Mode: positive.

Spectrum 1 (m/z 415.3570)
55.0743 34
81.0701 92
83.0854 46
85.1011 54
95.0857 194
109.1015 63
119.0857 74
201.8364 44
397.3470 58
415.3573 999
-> The ion is C28H47O2+. Likely class: Steroids and steroid derivatives. Confidence 1.00. Retention time: 541 s.
Assigned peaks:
m/z 81.0701 C6H9+
m/z 83.0854 C6H11+
m/z 85.1011 C6H13+
m/z 95.0857 C7H11+
m/z 109.1015 C8H13+
m/z 119.0857 C9H11+
m/z 397.3470 C28H45O+ (H2O lost)
m/z 415.3573 C28H47O2+ precursor

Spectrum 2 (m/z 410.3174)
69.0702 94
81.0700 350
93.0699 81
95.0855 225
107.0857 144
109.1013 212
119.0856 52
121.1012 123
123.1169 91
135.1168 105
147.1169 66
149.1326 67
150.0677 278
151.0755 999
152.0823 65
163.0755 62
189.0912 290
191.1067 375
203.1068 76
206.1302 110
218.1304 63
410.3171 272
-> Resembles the [M]+ spectrum of delta-Tocotrienol (CC(C)=CCCC(C)=CCCC(C)=CCCC1(C)CCc2cc(O)cc(C)c2O1, m/z 396.3023); the precursor differs by +CH2. Ion formula C28H42O2+. Reads as one more CH2 (methylated form or homolog). The scaffold is a hypothesis. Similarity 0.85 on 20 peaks. Retention time: 548 s.
Assigned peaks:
m/z 69.0702 C5H9+
m/z 81.0700 C6H9+
m/z 93.0699 C7H9+
m/z 95.0855 C7H11+
m/z 107.0857 C8H11+
m/z 109.1013 C8H13+
m/z 121.1012 C9H13+
m/z 123.1169 C9H15+
m/z 135.1168 C10H15+
m/z 149.1326 C11H17+
m/z 151.0755 C9H11O2+
m/z 163.0755 C10H11O2+
m/z 189.0912 C12H13O2+
m/z 191.1067 C12H15O2+
m/z 203.1068 C13H15O2+
m/z 206.1302 C13H18O2+•
m/z 410.3171 C28H42O2+ precursor

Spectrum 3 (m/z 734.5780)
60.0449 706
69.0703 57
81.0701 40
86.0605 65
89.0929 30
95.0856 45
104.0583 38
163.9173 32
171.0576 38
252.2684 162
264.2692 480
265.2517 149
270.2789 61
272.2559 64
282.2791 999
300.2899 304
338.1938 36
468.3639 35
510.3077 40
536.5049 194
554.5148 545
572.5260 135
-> Likely formula C40H79NO10 ([M+H]+, ion C40H80NO10+). Confidence 0.98. Retention time: 550 s.
Assigned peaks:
m/z 60.0449 C2H6NO+
m/z 69.0703 C5H9+
m/z 86.0605 C4H8NO+
m/z 95.0856 C7H11+
m/z 252.2684 C17H34N+
m/z 264.2692 C18H34N+
m/z 270.2789 C17H36NO+
m/z 282.2791 C18H36NO+
m/z 300.2899 C18H38NO2+
m/z 536.5049 C34H66NO3+
m/z 554.5148 C34H68NO4+
m/z 572.5260 C34H70NO5+

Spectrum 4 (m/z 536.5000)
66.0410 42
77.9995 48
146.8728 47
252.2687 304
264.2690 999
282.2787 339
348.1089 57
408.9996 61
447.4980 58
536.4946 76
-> Unassigned. Retention time: 551 s.

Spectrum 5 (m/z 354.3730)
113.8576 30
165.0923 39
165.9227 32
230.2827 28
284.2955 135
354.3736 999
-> The ion is C23H48NO+. Confidence 0.93. Retention time: 560 s.
Assigned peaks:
m/z 284.2955 C18H38NO+ (C5H10 lost)
m/z 354.3736 C23H48NO+ precursor
Possible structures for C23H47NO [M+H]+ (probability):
N-pentan-3-yloctadecanamide, CCCCCCCCCCCCCCCCCC(=O)NC(CC)CC 9%
N-(3-methylbutan-2-yl)octadecanamide, CCCCCCCCCCCCCCCCCC(=O)NC(C)C(C)C 4%
amylamine-C18:0, CCCCCCCCCCCCCCCCCC(=O)NCCCCC 3%
N-(3-methylbutyl)octadecanamide, CCCCCCCCCCCCCCCCCC(=O)NCCC(C)C 3%
not listed 81%

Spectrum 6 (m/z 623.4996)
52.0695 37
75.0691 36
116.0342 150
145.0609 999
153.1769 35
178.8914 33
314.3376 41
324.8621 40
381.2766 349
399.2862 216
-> The ion is C36H67N2O6+. This ion alone may not settle the call. Confidence 0.96. Retention time: 581 s.
Assigned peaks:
m/z 116.0342 C4H6NO3+
m/z 145.0609 C5H9N2O3+
m/z 381.2766 C21H37N2O4+
m/z 399.2862 C21H39N2O5+

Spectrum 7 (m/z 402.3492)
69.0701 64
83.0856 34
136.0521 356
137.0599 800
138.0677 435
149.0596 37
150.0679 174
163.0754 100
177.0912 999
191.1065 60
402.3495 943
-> No annotation. Retention time: 582 s.

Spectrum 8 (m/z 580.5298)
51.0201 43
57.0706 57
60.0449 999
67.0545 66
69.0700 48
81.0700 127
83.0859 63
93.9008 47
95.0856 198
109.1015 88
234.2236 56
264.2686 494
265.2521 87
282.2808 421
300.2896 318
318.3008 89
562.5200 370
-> Likely formula C36H69NO4 ([M+H]+, ion C36H70NO4+). Confidence 0.97. Retention time: 584 s.
Assigned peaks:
m/z 57.0706 C4H9+
m/z 60.0449 C2H6NO+
m/z 67.0545 C5H7+
m/z 69.0700 C5H9+
m/z 81.0700 C6H9+
m/z 83.0859 C6H11+
m/z 95.0856 C7H11+
m/z 109.1015 C8H13+
m/z 264.2686 C18H34N+
m/z 265.2521 C18H33O+
m/z 300.2896 C18H38NO2+
m/z 318.3008 C18H40NO3+
m/z 562.5200 C36H68NO3+ (H2O lost)

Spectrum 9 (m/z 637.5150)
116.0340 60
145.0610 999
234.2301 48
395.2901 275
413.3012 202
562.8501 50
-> The ion is C37H69N2O6+. This ion alone may not settle the call. Confidence 0.96. Retention time: 592 s.
Assigned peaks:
m/z 116.0340 C4H6NO3+
m/z 145.0610 C5H9N2O3+
m/z 395.2901 C22H39N2O4+
m/z 413.3012 C22H41N2O5+

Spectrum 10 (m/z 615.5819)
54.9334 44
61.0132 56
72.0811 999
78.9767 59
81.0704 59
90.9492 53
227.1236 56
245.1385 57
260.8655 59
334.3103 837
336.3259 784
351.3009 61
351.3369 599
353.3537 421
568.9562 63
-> Likely formula C40H74N2O2 ([M+H]+, ion C40H75N2O2+). Confidence 0.91. Retention time: 626 s.
Assigned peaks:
m/z 72.0811 C4H10N+
m/z 81.0704 C6H9+
m/z 334.3103 C22H40NO+
m/z 336.3259 C22H42NO+
m/z 351.3009 C21H39N2O2+
m/z 351.3369 C22H43N2O+
m/z 353.3537 C22H45N2O+
Possible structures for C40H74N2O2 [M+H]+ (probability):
CCCCCC=CCC=CCCCCCCCC(=O)NCCCCNC(=O)CCCCCCCC=CCCCCCCCC (in silico) 18%
CCCCCC=CCC=CCCCCCCCC(=O)NCC(C)CNC(=O)CCCCCCCC=CCCCCCCCC (in silico) 5%
not listed 77%

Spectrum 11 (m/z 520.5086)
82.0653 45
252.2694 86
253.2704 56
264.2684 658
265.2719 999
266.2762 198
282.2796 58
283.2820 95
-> Lipid: Cer 18:1;O2/16:0 (C34H67NO3, [M+H-H2O]+). Retention time: 627 s.
Assigned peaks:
m/z 82.0653 C5H8N+
m/z 252.2694 C17H34N+
m/z 264.2684 C18H34N+
m/z 282.2796 C18H36NO+

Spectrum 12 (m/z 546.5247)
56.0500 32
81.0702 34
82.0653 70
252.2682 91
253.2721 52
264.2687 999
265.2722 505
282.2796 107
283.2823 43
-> Head-group and chain ions give ceramide: Cer 18:1;O2/18:1, C36H69NO3, [M+H-H2O]+. Retention time: 629 s.
Assigned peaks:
m/z 82.0653 C5H8N+
m/z 252.2682 C17H34N+
m/z 264.2687 C18H34N+
m/z 282.2796 C18H36NO+

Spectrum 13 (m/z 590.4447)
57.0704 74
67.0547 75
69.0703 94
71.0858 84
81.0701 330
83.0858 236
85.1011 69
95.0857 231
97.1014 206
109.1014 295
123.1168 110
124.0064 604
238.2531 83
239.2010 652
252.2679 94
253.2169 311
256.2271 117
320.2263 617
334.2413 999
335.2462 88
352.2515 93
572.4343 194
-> Likely formula C32H63NO6S ([M+H]+, ion C32H64NO6S+). Likely class: Fatty Acyls. Confidence 0.86. Retention time: 704 s.
Assigned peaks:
m/z 57.0704 C4H9+
m/z 67.0547 C5H7+
m/z 69.0703 C5H9+
m/z 71.0858 C5H11+
m/z 81.0701 C6H9+
m/z 83.0858 C6H11+
m/z 85.1011 C6H13+
m/z 95.0857 C7H11+
m/z 97.1014 C7H13+
m/z 109.1014 C8H13+
m/z 123.1168 C9H15+
m/z 124.0064 C2H6NO3S+
m/z 238.2531 C16H32N+
m/z 239.2010 C15H27O2+
m/z 252.2679 C17H34N+
m/z 253.2169 C16H29O2+
m/z 256.2271 C15H30NO2+
m/z 320.2263 C16H34NO3S+
m/z 334.2413 C17H36NO3S+
m/z 352.2515 C17H38NO4S+
m/z 572.4343 C32H62NO5S+ (H2O lost)
Possible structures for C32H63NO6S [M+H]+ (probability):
CC(C)CCCCCCCCCCCC(O)C(CS(=O)(=O)O)NC(=O)C(=O)CCCCCCCCCCC(C)C 30%
CCCCCC=CCCCCCCC(O)C(=O)NC(CS(=O)(=O)O)C(O)CCCCCCCCCCCCCC 30%
not listed 40%

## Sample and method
Species: Mus musculus
Instrument: Q Exactive
Material: feces
Strain: C57BL/6N
Treatment: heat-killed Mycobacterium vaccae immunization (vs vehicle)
Setting: normal light:dark cycle
Time: day -1
Method: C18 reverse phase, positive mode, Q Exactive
Latitude and longitude as deposited: 40.10 N, 107.25 W
Social defeat: SD
Project: ONR Primary - Stool
